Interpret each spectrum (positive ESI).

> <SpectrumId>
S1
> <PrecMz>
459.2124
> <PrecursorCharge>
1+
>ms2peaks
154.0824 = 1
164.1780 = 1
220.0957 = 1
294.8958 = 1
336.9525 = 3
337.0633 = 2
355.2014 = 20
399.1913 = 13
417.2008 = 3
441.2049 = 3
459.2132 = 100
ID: Likely formula C24H30N2O7 ([M+H]+, ion C24H31N2O7+). Eluted at 3.4 min.
Peak assignments: 355.2014 C21H27N2O3+; 399.1913 C22H27N2O5+ (C2H4O2 lost); 417.2008 C22H29N2O6+ (C2H2O lost); 459.2132 C24H31N2O7+ (precursor)

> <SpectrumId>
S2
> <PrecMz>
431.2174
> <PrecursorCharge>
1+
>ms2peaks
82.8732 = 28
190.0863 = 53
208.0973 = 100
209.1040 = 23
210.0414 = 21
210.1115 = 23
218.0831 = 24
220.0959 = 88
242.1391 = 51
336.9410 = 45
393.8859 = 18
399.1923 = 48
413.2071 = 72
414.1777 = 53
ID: The ion is C23H31N2O6+. Eluted at 3.4 min.
Peak assignments: 190.0863 C11H12NO2+; 208.0973 C11H14NO3+; 209.1040 C11H15NO3+•; 218.0831 C15H10N2+•; 242.1391 C12H20NO4+; 399.1923 C22H27N2O5+ (CH4O lost); 413.2071 C23H29N2O5+ (H2O lost)

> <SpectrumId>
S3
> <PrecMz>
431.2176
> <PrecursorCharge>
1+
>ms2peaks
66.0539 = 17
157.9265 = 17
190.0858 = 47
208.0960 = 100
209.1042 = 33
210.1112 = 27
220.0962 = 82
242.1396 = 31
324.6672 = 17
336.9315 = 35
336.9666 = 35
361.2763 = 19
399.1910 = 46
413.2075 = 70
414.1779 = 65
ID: The ion is C23H31N2O6+. Eluted at 3.4 min.
Peak assignments: 190.0858 C11H12NO2+; 208.0960 C11H14NO3+; 209.1042 C11H15NO3+•; 220.0962 C12H14NO3+; 242.1396 C12H20NO4+; 399.1910 C22H27N2O5+ (CH4O lost); 413.2075 C23H29N2O5+ (H2O lost)

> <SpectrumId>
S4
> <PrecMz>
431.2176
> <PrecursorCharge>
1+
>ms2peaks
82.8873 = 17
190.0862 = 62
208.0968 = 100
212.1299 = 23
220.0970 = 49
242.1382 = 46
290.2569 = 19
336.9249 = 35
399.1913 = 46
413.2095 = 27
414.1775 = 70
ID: The ion is C23H31N2O6+. Eluted at 3.4 min.
Peak assignments: 190.0862 C11H12NO2+; 208.0968 C11H14NO3+; 212.1299 C14H16N2+•; 220.0970 C12H14NO3+; 242.1382 C12H20NO4+; 399.1913 C22H27N2O5+ (CH4O lost); 413.2095 C23H29N2O5+ (H2O lost)

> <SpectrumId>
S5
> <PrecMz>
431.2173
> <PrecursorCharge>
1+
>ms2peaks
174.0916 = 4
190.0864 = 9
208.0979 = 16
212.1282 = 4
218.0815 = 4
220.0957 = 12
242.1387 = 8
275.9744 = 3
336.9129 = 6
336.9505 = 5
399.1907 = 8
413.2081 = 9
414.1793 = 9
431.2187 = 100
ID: The ion is C23H31N2O6+. Eluted at 3.5 min.
Peak assignments: 174.0916 C11H12NO+; 190.0864 C11H12NO2+; 208.0979 C11H14NO3+; 212.1282 C11H18NO3+; 218.0815 C12H12NO3+; 242.1387 C12H20NO4+; 399.1907 C22H27N2O5+ (CH4O lost); 413.2081 C23H29N2O5+ (H2O lost); 431.2187 C23H31N2O6+ (precursor)

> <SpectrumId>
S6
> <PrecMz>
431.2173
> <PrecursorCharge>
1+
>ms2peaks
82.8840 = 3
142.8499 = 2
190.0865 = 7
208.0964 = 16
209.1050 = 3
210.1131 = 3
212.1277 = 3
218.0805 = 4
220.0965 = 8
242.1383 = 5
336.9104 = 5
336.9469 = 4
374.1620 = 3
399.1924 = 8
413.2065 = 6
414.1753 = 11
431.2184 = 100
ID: The ion is C23H31N2O6+. Eluted at 3.5 min.
Peak assignments: 190.0865 C11H12NO2+; 208.0964 C11H14NO3+; 209.1050 C11H15NO3+•; 210.1131 C11H16NO3+; 212.1277 C11H18NO3+; 218.0805 C12H12NO3+; 220.0965 C12H14NO3+; 242.1383 C12H20NO4+; 374.1620 C20H24NO6+ (C3H7N lost); 399.1924 C22H27N2O5+ (CH4O lost); 413.2065 C23H29N2O5+ (H2O lost); 431.2184 C23H31N2O6+ (precursor)

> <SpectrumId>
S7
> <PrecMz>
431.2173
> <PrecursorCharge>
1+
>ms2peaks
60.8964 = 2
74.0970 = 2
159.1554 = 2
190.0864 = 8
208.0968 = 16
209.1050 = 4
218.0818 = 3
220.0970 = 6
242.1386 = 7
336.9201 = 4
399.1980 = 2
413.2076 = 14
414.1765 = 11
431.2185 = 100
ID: The ion is C23H31N2O6+. Eluted at 3.5 min.
Peak assignments: 74.0970 C4H12N+; 190.0864 C11H12NO2+; 208.0968 C11H14NO3+; 209.1050 C11H15NO3+•; 218.0818 C12H12NO3+; 220.0970 C12H14NO3+; 242.1386 C12H20NO4+; 413.2076 C23H29N2O5+ (H2O lost); 431.2185 C23H31N2O6+ (precursor)

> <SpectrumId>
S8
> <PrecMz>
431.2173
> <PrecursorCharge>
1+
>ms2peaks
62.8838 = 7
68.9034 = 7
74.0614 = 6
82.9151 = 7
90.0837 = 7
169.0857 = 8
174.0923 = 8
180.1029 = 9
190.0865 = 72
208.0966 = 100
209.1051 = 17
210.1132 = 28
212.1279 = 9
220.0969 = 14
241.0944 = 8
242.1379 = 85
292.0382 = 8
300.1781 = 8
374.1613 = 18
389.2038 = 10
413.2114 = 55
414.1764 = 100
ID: The ion is C23H31N2O6+. Eluted at 3.6 min.
Peak assignments: 169.0857 C9H13O3+; 174.0923 C11H12NO+; 180.1029 C10H14NO2+; 190.0865 C11H12NO2+; 208.0966 C11H14NO3+; 209.1051 C11H15NO3+•; 210.1132 C11H16NO3+; 212.1279 C11H18NO3+; 220.0969 C12H14NO3+; 242.1379 C12H20NO4+; 374.1613 C20H24NO6+ (C3H7N lost)

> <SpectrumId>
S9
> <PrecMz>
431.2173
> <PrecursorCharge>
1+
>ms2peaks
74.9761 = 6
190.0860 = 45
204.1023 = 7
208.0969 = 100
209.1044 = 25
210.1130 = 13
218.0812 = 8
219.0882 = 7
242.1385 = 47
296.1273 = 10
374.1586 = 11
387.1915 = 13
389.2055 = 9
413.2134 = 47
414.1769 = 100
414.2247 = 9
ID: The ion is C23H31N2O6+. Eluted at 3.6 min.
Peak assignments: 190.0860 C11H12NO2+; 204.1023 C12H14NO2+; 208.0969 C11H14NO3+; 209.1044 C11H15NO3+•; 210.1130 C11H16NO3+; 218.0812 C12H12NO3+; 242.1385 C12H20NO4+; 296.1273 C18H18NO3+; 374.1586 C20H24NO6+ (C3H7N lost); 387.1915 C21H27N2O5+ (C2H4O lost); 389.2055 C21H29N2O5+ (C2H2O lost)

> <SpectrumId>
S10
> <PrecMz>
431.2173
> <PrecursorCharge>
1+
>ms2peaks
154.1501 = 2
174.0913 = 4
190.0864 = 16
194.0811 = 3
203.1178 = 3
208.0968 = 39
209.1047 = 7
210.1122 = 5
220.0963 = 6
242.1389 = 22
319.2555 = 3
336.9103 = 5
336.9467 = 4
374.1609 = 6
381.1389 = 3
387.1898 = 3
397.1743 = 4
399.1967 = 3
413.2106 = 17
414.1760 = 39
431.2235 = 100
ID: The ion is C23H31N2O6+. Eluted at 3.6 min.
Peak assignments: 174.0913 C11H12NO+; 190.0864 C11H12NO2+; 194.0811 C10H12NO3+; 203.1178 C12H15N2O+; 208.0968 C11H14NO3+; 209.1047 C11H15NO3+•; 210.1122 C11H16NO3+; 220.0963 C12H14NO3+; 242.1389 C12H20NO4+; 374.1609 C20H24NO6+ (C3H7N lost); 397.1743 C22H25N2O5+ (CH6O lost)

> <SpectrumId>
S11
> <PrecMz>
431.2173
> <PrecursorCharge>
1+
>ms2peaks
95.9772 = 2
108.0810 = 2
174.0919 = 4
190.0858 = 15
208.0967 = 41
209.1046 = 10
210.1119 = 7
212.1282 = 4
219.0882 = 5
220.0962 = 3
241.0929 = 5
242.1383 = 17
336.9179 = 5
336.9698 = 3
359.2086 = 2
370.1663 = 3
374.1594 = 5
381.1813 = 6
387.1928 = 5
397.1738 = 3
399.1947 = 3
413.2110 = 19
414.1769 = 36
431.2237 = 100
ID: The ion is C23H31N2O6+. Eluted at 3.6 min.
Peak assignments: 108.0810 C7H10N+; 174.0919 C11H12NO+; 190.0858 C11H12NO2+; 208.0967 C11H14NO3+; 209.1046 C11H15NO3+•; 210.1119 C11H16NO3+; 212.1282 C11H18NO3+; 219.0882 C12H13NO3+•; 220.0962 C12H14NO3+; 242.1383 C12H20NO4+; 370.1663 C21H24NO5+ (C2H7NO lost); 374.1594 C20H24NO6+ (C3H7N lost); 381.1813 C22H25N2O4+ (CH6O2 lost); 387.1928 C21H27N2O5+ (C2H4O lost)

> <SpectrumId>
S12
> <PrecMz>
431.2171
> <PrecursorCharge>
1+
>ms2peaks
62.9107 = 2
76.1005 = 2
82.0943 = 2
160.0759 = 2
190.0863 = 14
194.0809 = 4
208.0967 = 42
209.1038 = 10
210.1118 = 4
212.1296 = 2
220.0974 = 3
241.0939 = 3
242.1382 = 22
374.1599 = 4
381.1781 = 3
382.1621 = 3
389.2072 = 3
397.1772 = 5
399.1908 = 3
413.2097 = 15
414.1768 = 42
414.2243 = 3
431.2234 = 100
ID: The ion is C23H31N2O6+. Eluted at 3.7 min.
Peak assignments: 160.0759 C10H10NO+; 190.0863 C11H12NO2+; 194.0809 C10H12NO3+; 208.0967 C11H14NO3+; 209.1038 C11H15NO3+•; 210.1118 C11H16NO3+; 220.0974 C12H14NO3+; 242.1382 C12H20NO4+; 374.1599 C20H24NO6+ (C3H7N lost); 389.2072 C21H29N2O5+ (C2H2O lost); 397.1772 C22H25N2O5+ (CH6O lost); 399.1908 C22H27N2O5+ (CH4O lost)

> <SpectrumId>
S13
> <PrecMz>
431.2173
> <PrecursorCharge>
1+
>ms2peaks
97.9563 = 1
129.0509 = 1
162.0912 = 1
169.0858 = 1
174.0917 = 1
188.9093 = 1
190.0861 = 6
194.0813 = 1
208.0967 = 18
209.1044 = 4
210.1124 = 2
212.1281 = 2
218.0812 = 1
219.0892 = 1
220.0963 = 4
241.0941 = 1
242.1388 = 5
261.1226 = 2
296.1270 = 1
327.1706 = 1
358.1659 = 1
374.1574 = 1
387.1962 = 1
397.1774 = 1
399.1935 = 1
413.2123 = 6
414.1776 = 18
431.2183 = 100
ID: The ion is C23H31N2O6+. Eluted at 3.7 min.
Peak assignments: 162.0912 C10H12NO+; 174.0917 C11H12NO+; 190.0861 C11H12NO2+; 194.0813 C10H12NO3+; 208.0967 C11H14NO3+; 209.1044 C11H15NO3+•; 210.1124 C11H16NO3+; 212.1281 C11H18NO3+; 218.0812 C12H12NO3+; 220.0963 C12H14NO3+; 242.1388 C12H20NO4+; 261.1226 C14H17N2O3+; 296.1270 C18H18NO3+; 397.1774 C22H25N2O5+ (CH6O lost); 399.1935 C22H27N2O5+ (CH4O lost); 431.2183 C23H31N2O6+ (precursor)

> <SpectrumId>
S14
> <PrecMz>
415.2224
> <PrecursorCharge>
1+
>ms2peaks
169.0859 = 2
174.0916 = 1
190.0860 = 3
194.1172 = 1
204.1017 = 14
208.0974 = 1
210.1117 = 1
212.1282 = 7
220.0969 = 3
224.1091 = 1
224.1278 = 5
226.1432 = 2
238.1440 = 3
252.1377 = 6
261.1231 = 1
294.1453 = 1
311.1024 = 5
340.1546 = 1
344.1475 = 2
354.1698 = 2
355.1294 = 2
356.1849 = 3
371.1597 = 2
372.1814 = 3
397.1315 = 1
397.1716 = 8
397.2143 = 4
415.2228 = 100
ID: Likely formula C23H30N2O5 ([M+H]+, ion C23H31N2O5+). Eluted at 3.8 min.
Peak assignments: 169.0859 C9H13O3+; 174.0916 C11H12NO+; 190.0860 C11H12NO2+; 194.1172 C11H16NO2+; 204.1017 C12H14NO2+; 208.0974 C11H14NO3+; 210.1117 C11H16NO3+; 212.1282 C11H18NO3+; 220.0969 C12H14NO3+; 224.1278 C12H18NO3+; 226.1432 C12H20NO3+; 238.1440 C13H20NO3+; 252.1377 C17H18NO+; 261.1231 C14H17N2O3+; 340.1546 C20H22NO4+ (C3H9NO lost); 354.1698 C21H24NO4+ (C2H7NO lost); 356.1849 C21H26NO4+ (C2H5NO lost); 371.1597 C20H23N2O5+ (C3H8 lost); 372.1814 C21H26NO5+ (C2H5N lost); 397.2143 C23H29N2O4+ (H2O lost); 415.2228 C23H31N2O5+ (precursor)

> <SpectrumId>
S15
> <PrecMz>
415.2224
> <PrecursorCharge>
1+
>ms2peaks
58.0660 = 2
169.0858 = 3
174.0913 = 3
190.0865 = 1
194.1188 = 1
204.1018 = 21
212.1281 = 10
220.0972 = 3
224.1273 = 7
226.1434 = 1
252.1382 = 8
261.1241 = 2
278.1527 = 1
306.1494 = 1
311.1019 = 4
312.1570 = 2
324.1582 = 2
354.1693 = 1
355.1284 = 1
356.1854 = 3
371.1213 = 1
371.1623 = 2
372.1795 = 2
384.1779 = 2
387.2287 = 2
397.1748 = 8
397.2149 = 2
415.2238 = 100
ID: Likely formula C23H30N2O5 ([M+H]+, ion C23H31N2O5+). Eluted at 3.8 min.
Peak assignments: 58.0660 C3H8N+; 169.0858 C9H13O3+; 174.0913 C11H12NO+; 190.0865 C11H12NO2+; 194.1188 C11H16NO2+; 204.1018 C12H14NO2+; 212.1281 C11H18NO3+; 220.0972 C12H14NO3+; 224.1273 C12H18NO3+; 226.1434 C12H20NO3+; 252.1382 C17H18NO+; 261.1241 C14H17N2O3+; 278.1527 C19H20NO+; 306.1494 C20H20NO2+; 324.1582 C20H22NO3+ (C3H9NO2 lost); 354.1693 C21H24NO4+ (C2H7NO lost); 356.1854 C21H26NO4+ (C2H5NO lost); 371.1623 C20H23N2O5+ (C3H8 lost); 372.1795 C21H26NO5+ (C2H5N lost); 387.2287 C22H31N2O4+ (CO lost); 415.2238 C23H31N2O5+ (precursor)

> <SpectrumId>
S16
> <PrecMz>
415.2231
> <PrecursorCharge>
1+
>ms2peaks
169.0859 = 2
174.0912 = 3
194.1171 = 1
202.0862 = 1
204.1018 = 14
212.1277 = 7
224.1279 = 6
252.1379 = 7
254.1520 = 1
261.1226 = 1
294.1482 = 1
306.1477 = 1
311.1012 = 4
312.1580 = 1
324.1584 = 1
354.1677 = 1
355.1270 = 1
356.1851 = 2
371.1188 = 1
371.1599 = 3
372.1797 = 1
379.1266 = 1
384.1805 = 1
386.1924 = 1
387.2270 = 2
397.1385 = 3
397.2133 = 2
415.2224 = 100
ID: Likely formula C23H30N2O5 ([M+H]+, ion C23H31N2O5+). Eluted at 3.8 min.
Peak assignments: 169.0859 C9H13O3+; 174.0912 C11H12NO+; 194.1171 C11H16NO2+; 202.0862 C12H12NO2+; 204.1018 C12H14NO2+; 212.1277 C11H18NO3+; 224.1279 C12H18NO3+; 252.1379 C17H18NO+; 261.1226 C14H17N2O3+; 294.1482 C19H20NO2+; 306.1477 C20H20NO2+; 324.1584 C20H22NO3+ (C3H9NO2 lost); 356.1851 C21H26NO4+ (C2H5NO lost); 371.1599 C20H23N2O5+ (C3H8 lost); 372.1797 C21H26NO5+ (C2H5N lost); 384.1805 C22H26NO5+ (CH5N lost); 387.2270 C22H31N2O4+ (CO lost); 397.2133 C23H29N2O4+ (H2O lost); 415.2224 C23H31N2O5+ (precursor)

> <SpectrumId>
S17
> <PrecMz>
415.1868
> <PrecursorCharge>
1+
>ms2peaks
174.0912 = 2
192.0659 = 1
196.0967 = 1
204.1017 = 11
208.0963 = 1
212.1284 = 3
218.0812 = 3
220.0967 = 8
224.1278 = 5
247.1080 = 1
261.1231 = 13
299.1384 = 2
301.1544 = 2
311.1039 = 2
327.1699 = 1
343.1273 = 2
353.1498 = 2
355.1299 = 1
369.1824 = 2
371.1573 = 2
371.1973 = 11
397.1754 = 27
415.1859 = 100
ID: Likely formula C22H26N2O6 ([M+H]+, ion C22H27N2O6+). Eluted at 3.9 min.
Peak assignments: 174.0912 C11H12NO+; 196.0967 C10H14NO3+; 204.1017 C12H14NO2+; 208.0963 C11H14NO3+; 212.1284 C11H18NO3+; 218.0812 C12H12NO3+; 220.0967 C12H14NO3+; 224.1278 C12H18NO3+; 247.1080 C13H15N2O3+; 261.1231 C14H17N2O3+; 299.1384 C17H19N2O3+; 301.1544 C17H21N2O3+; 311.1039 C17H15N2O4+; 353.1498 C20H21N2O4+ (C2H6O2 lost); 369.1824 C21H25N2O4+ (CH2O2 lost); 371.1973 C21H27N2O4+ (CO2 lost); 397.1754 C22H25N2O5+ (H2O lost); 415.1859 C22H27N2O6+ (precursor)
Chance of each structure for C22H26N2O6 [M+H]+: COc1cc2c(cc1OC)C1(CCN3CC4C(C)OC=C(C(=O)O)C4CC31)C(=O)N2 (22%); COc1ccc2c(c1OC)NC(=O)C21CCN2CC3C(C)OC=C(C(=O)O)C3CC21 (in silico) (7%); none of these (71%)

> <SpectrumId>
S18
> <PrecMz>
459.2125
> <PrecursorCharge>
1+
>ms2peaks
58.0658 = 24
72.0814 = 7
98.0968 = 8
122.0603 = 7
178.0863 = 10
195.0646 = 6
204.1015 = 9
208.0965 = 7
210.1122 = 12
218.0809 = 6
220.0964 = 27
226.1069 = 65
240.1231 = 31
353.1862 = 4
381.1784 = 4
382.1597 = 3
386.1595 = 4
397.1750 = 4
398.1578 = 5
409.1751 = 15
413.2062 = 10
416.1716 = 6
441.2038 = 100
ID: Likely formula C24H30N2O7 ([M+H]+, ion C24H31N2O7+). Eluted at 3.9 min.
Peak assignments: 58.0658 C3H8N+; 72.0814 C4H10N+; 98.0968 C6H12N+; 122.0603 C7H8NO+; 178.0863 C10H12NO2+; 195.0646 C10H11O4+; 204.1015 C12H14NO2+; 208.0965 C11H14NO3+; 210.1122 C11H16NO3+; 218.0809 C12H12NO3+; 220.0964 C12H14NO3+; 226.1069 C11H16NO4+; 240.1231 C12H18NO4+; 386.1595 C21H24NO6+ (C3H7NO lost); 397.1750 C22H25N2O5+ (C2H6O2 lost); 409.1751 C23H25N2O5+ (CH6O2 lost); 413.2062 C23H29N2O5+ (CH2O2 lost); 416.1716 C22H26NO7+ (C2H5N lost); 441.2038 C24H29N2O6+ (H2O lost)

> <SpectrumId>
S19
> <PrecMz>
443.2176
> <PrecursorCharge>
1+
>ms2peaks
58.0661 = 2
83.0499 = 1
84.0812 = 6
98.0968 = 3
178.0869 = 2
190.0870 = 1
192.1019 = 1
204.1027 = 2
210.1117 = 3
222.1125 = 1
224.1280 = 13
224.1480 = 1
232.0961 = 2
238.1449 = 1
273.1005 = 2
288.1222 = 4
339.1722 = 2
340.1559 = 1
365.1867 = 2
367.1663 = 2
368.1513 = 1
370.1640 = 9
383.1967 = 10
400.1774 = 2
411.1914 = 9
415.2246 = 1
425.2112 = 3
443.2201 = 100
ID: The ion is C24H31N2O6+. Eluted at 4.0 min.
Peak assignments: 58.0661 C3H8N+; 83.0499 C5H7O+; 84.0812 C5H10N+; 98.0968 C6H12N+; 178.0869 C10H12NO2+; 190.0870 C11H12NO2+; 192.1019 C11H14NO2+; 204.1027 C12H14NO2+; 210.1117 C11H16NO3+; 222.1125 C12H16NO3+; 224.1280 C12H18NO3+; 232.0961 C13H14NO3+; 238.1449 C13H20NO3+; 273.1005 C15H15NO4+•; 288.1222 C16H18NO4+; 339.1722 C20H23N2O3+; 340.1559 C20H22NO4+; 365.1867 C22H25N2O3+ (C2H6O3 lost); 367.1663 C21H23N2O4+ (C3H8O2 lost); 368.1513 C21H22NO5+ (C3H9NO lost); 370.1640 C21H24NO5+ (C3H7NO lost); 383.1967 C22H27N2O4+ (C2H4O2 lost); 400.1774 C22H26NO6+ (C2H5N lost); 411.1914 C23H27N2O5+ (CH4O lost); 415.2246 C23H31N2O5+ (CO lost); 443.2201 C24H31N2O6+ (precursor)

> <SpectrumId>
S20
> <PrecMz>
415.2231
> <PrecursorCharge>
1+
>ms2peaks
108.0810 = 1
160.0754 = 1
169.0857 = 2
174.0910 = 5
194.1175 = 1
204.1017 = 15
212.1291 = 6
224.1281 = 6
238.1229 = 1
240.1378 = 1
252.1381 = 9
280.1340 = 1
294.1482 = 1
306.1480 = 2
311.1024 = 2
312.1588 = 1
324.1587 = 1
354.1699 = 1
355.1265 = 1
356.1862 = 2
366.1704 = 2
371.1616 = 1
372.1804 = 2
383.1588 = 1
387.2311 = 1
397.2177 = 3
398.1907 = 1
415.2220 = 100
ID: Likely formula C23H30N2O5 ([M+H]+, ion C23H31N2O5+). Eluted at 4.0 min.
Peak assignments: 108.0810 C7H10N+; 160.0754 C10H10NO+; 169.0857 C9H13O3+; 174.0910 C11H12NO+; 194.1175 C11H16NO2+; 204.1017 C12H14NO2+; 212.1291 C11H18NO3+; 224.1281 C12H18NO3+; 238.1229 C16H16NO+; 240.1378 C16H18NO+; 252.1381 C17H18NO+; 280.1340 C18H18NO2+; 294.1482 C19H20NO2+; 306.1480 C20H20NO2+; 312.1588 C19H22NO3+; 324.1587 C20H22NO3+ (C3H9NO2 lost); 354.1699 C21H24NO4+ (C2H7NO lost); 356.1862 C21H26NO4+ (C2H5NO lost); 366.1704 C22H24NO4+ (CH7NO lost); 371.1616 C20H23N2O5+ (C3H8 lost); 372.1804 C21H26NO5+ (C2H5N lost); 415.2220 C23H31N2O5+ (precursor)

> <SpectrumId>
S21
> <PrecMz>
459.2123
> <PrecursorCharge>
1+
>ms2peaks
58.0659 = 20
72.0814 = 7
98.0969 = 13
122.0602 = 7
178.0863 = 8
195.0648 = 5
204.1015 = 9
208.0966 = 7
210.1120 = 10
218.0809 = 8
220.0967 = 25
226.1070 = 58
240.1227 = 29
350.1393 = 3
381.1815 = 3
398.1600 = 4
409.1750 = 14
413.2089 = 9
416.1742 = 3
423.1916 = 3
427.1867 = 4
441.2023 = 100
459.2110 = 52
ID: Likely formula C24H30N2O7 ([M+H]+, ion C24H31N2O7+). Eluted at 4.0 min.
Peak assignments: 58.0659 C3H8N+; 72.0814 C4H10N+; 98.0969 C6H12N+; 122.0602 C7H8NO+; 178.0863 C10H12NO2+; 195.0648 C10H11O4+; 204.1015 C12H14NO2+; 208.0966 C11H14NO3+; 210.1120 C11H16NO3+; 218.0809 C12H12NO3+; 220.0967 C12H14NO3+; 226.1070 C11H16NO4+; 240.1227 C12H18NO4+; 409.1750 C23H25N2O5+ (CH6O2 lost); 413.2089 C23H29N2O5+ (CH2O2 lost); 427.1867 C23H27N2O6+ (CH4O lost); 441.2023 C24H29N2O6+ (H2O lost); 459.2110 C24H31N2O7+ (precursor)

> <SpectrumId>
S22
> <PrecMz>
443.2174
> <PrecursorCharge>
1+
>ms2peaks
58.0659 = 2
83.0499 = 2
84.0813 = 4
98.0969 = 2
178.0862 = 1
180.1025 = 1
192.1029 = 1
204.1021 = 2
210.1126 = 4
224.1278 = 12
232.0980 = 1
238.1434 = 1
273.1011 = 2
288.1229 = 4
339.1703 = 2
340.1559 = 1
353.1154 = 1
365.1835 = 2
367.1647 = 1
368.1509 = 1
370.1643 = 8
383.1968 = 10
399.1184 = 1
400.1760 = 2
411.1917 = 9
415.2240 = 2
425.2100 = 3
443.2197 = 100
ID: The ion is C24H31N2O6+. Eluted at 4.0 min.
Peak assignments: 58.0659 C3H8N+; 83.0499 C5H7O+; 84.0813 C5H10N+; 98.0969 C6H12N+; 178.0862 C10H12NO2+; 180.1025 C10H14NO2+; 192.1029 C11H14NO2+; 204.1021 C12H14NO2+; 210.1126 C11H16NO3+; 224.1278 C12H18NO3+; 232.0980 C13H14NO3+; 238.1434 C13H20NO3+; 273.1011 C15H15NO4+•; 288.1229 C16H18NO4+; 339.1703 C20H23N2O3+; 340.1559 C20H22NO4+; 365.1835 C19H27NO6+•; 367.1647 C21H23N2O4+ (C3H8O2 lost); 368.1509 C21H22NO5+ (C3H9NO lost); 370.1643 C21H24NO5+ (C3H7NO lost); 383.1968 C22H27N2O4+ (C2H4O2 lost); 400.1760 C22H26NO6+ (C2H5N lost); 411.1917 C23H27N2O5+ (CH4O lost); 415.2240 C23H31N2O5+ (CO lost); 443.2197 C24H31N2O6+ (precursor)

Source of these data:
Species: Ochrosia elliptica
Mass spectrometer: Orbitrap Fusion
Sample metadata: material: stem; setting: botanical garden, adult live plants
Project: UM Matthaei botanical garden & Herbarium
Keywords: Plant peptides
